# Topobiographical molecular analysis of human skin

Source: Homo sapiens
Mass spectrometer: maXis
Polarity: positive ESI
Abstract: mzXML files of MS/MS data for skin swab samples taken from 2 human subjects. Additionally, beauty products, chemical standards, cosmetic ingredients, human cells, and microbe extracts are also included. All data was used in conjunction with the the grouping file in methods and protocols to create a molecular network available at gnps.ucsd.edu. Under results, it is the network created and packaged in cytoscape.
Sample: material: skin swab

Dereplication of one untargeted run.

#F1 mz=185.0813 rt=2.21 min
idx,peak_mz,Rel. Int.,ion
1,185.080,83.9,C9H13O4+ precursor
2,183.101,7.8,
3,171.060,5.9,
4,170.055,7.3,
5,155.108,5.3,
6,154.061,27.3,
7,153.053,100.0,C8H9O3+ loss of CH4O
8,141.956,7.1,
9,127.036,9.8,
10,125.059,30.6,C7H9O2+ loss of C2H4O2
Ion C9H13O4+, likely [M+H]+ of C9H12O4; structure open.
Ranked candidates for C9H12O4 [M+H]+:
- 0.35 3,4,5-Trimethoxyphenol, COc1cc(O)cc(OC)c1OC
- 0.06 2,4,5-trimethoxyphenol, COc1cc(OC)c(OC)cc1O
- 0.04 2,4-dimethoxy-6-methylbenzene-1,3-diol, COc1cc(C)c(O)c(OC)c1O
- 0.04 2,3,5-trimethoxyphenol, COc1cc(O)c(OC)c(OC)c1
- 0.51 other

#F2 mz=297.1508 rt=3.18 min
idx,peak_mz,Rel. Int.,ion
1,297.147,18.9,C19H21O3+ precursor
2,279.135,100.0,C19H19O2+ loss of H2O
3,261.124,27.1,C19H17O+ loss of 2 H2O
4,257.247,33.4,
5,251.144,16.2,C18H19O+ loss of CH2O2
6,237.090,50.0,C16H13O2+ loss of C3H8O
7,223.074,20.9,C15H11O2+ loss of C4H10O
8,211.074,19.9,C14H11O2+ loss of C5H10O
9,133.064,90.4,C9H9O+
10,107.048,23.8,C7H7O+
The ion is C19H21O3+.
Ranked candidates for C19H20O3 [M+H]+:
- 0.15 Cc1cccc(CC2COC(=O)C2Cc2cccc(O)c2)c1
- 0.85 other

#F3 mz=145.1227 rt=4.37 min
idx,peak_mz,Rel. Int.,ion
1,145.121,100.0,C8H17O2+ precursor
2,127.110,5.0,C8H15O+ loss of H2O
3,117.090,14.3,C6H13O2+ loss of C2H4
4,115.074,14.3,C6H11O2+ loss of C2H6
5,114.973,5.8,
6,109.101,11.4,C8H13+ loss of 2 H2O
7,104.076,5.8,
8,103.075,24.6,C5H11O2+ loss of C3H6
Ion C8H17O2+, likely [M+H]+ of C8H16O2; structure open. Class: Fatty Acyls.
Ranked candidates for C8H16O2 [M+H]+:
- 0.19 Valproic acid, CCCC(CCC)C(=O)O
- 0.10 octanoate, CCCCCCCC(=O)O
- 0.07 Methyl heptanoate, CCCCCCC(=O)OC
- 0.05 2-Ethylhexanoic acid, CCCCC(CC)C(=O)O
- 0.05 2-Methylheptanoic acid, CCCCCC(C)C(=O)O
- 0.54 other

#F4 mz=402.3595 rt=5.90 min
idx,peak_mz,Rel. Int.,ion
1,402.356,100.0,C23H48NO4+ precursor
2,400.339,1.5,
3,285.271,1.9,
4,284.265,8.8,
5,284.175,1.3,
6,283.262,36.7,C18H35O2+
7,282.900,1.2,
8,147.040,1.2,
9,146.093,1.4,
10,125.095,1.1,
The ion is C23H48NO4+.
Ranked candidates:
- 0.49 2-hexadecanoyloxyethyl-bis(2-hydroxyethyl)-methylazanium, CCCCCCCCCCCCCCCC(=O)OCC[N+](C)(CCO)CCO as [M]+
- 0.05 2-[2-[2-(methylamino)ethoxy]ethoxy]ethyl hexadecanoate, CCCCCCCCCCCCCCCC(=O)OCCOCCOCCNC as [M+H]+
- 0.46 other

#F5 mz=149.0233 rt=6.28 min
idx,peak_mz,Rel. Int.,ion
1,149.023,100.0,C8H5O3+ precursor
2,147.078,2.2,
3,122.030,3.0,
4,121.027,21.7,C7H5O2+ loss of CO
5,105.030,2.1,
The ion is C8H5O3+.

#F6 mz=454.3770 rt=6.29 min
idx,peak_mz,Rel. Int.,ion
1,438.350,31.7,
2,437.346,100.0,C23H49O7+ loss of NH3
3,393.312,8.9,
4,301.135,9.1,
5,287.254,12.9,
6,283.175,47.9,C12H27O7+
7,243.230,20.4,C15H31O2+
8,199.204,12.5,C13H27O+
9,177.110,19.1,C8H17O4+
10,133.086,24.0,C6H13O3+
Ion C23H52NO7+, likely [M+NH4]+ of C23H48O7; structure open. Class: Organooxygen compounds.
Ranked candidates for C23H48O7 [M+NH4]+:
- 0.50 CCCCCCCCCCCOCCOCCOCCOCCOCCOCCO
- 0.50 other

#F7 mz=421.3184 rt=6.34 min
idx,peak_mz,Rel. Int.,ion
1,419.275,2.8,
2,342.268,10.8,
3,341.266,38.5,C20H37O4+ loss of C2H8O3
4,321.240,1.8,
5,239.141,3.4,
6,231.094,1.8,
7,228.202,14.5,
8,227.200,100.0,C14H27O2+
9,227.127,3.6,
10,204.093,1.8,
Ion C22H45O7+, likely [M+H]+ of C22H44O7; structure open. Class: Fatty Acyls.
Ranked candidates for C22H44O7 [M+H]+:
- 0.50 CCCCCCCCCCCC(=O)OCCOCCOCCOCCOCCO
- 0.50 other
